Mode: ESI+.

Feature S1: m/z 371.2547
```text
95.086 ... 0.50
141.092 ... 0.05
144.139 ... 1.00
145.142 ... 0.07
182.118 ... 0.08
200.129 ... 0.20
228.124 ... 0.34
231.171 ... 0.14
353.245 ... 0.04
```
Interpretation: Likely formula C19H34N2O5 ([M+H]+, ion C19H35N2O5+). RT = 6.9 min.
Assigned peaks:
- 231.171: C11H23N2O3+
- 228.124: C11H18NO4+
- 200.129: C10H18NO3+
- 182.118: C10H16NO2+
- 144.139: C8H18NO+
- 141.092: C8H13O2+
- 95.086: C7H11+

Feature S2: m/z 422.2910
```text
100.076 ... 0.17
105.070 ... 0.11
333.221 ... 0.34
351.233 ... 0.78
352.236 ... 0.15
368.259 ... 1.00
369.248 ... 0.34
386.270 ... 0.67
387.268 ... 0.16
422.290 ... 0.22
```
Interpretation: Likely formula C24H39NO5 ([M+H]+, ion C24H40NO5+). Likely class: Steroids and steroid derivatives. RT = 6.9 min.
Assigned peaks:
- 422.290: C24H40NO5+ precursor
- 386.270: C24H36NO3+
- 368.259: C24H34NO2+
- 351.233: C24H31O2+
- 333.221: C24H29O+
- 105.070: C8H9+
- 100.076: C5H10NO+

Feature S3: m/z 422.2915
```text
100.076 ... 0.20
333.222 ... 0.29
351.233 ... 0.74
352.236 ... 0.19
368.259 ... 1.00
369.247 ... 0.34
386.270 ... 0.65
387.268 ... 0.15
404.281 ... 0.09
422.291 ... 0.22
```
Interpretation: Composition C24H40NO5+; not identified further. RT = 6.9 min.
Assigned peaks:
- 422.291: C24H40NO5+ precursor
- 404.281: C24H38NO4+
- 386.270: C24H36NO3+
- 368.259: C24H34NO2+
- 351.233: C24H31O2+
- 333.222: C24H29O+
- 100.076: C5H10NO+

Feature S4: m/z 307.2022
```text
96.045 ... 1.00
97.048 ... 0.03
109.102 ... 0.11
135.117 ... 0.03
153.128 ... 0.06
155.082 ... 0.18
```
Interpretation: Ion formula probably C17H27N2O3+. RT = 6.9 min.
Assigned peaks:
- 155.082: C7H11N2O2+
- 153.128: C10H17O+
- 109.102: C8H13+
- 96.045: C5H6NO+

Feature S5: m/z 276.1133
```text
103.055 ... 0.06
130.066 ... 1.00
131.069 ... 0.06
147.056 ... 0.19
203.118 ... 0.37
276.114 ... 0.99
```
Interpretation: Likely formula C17H13N3O ([M+H]+, ion C17H14N3O+). RT = 6.9 min.
Assigned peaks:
- 276.114: C17H14N3O+ precursor
- 147.056: C8H7N2O+
- 130.066: C9H8N+
- 103.055: C8H7+

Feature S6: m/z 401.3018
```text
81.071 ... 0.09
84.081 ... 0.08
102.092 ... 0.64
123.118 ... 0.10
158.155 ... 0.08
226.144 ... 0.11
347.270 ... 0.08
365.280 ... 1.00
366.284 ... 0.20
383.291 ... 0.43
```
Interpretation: Likely formula C21H40N2O5 ([M+H]+, ion C21H41N2O5+). RT = 7.0 min.
Assigned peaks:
- 383.291: C21H39N2O4+
- 365.280: C21H37N2O3+
- 347.270: C21H35N2O2+
- 226.144: C12H20NO3+
- 158.155: C9H20NO+
- 123.118: C9H15+
- 102.092: C5H12NO+
- 84.081: C5H10N+
- 81.071: C6H9+

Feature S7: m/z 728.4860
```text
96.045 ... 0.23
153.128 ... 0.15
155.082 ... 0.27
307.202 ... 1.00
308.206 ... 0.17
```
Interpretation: Unassigned. RT = 6.9 min

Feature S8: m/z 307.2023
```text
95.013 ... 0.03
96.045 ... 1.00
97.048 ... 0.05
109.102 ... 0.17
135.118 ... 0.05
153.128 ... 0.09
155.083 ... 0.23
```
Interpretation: Ion formula probably C17H27N2O3+. RT = 6.9 min.
Assigned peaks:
- 155.083: C7H11N2O2+
- 153.128: C10H17O+
- 135.118: C10H15+
- 109.102: C8H13+
- 96.045: C5H6NO+

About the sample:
Sample origin: Streptomyces sp. BRA-346
Instrument: ESI-qQTOF Impact II
Study design: Streptomyces sp. BRA-346 was cultured in A1 medium with or without chemical elicitors to induce epoxyketone peptide production. Crude ethyl acetate extracts and 50% methanol C8 fractions were compared by UPLC-MS/MS and molecular networking.
Medium: A1 medium
Treatment: ampicillin
Dose: 100 ug/ml
Dataset: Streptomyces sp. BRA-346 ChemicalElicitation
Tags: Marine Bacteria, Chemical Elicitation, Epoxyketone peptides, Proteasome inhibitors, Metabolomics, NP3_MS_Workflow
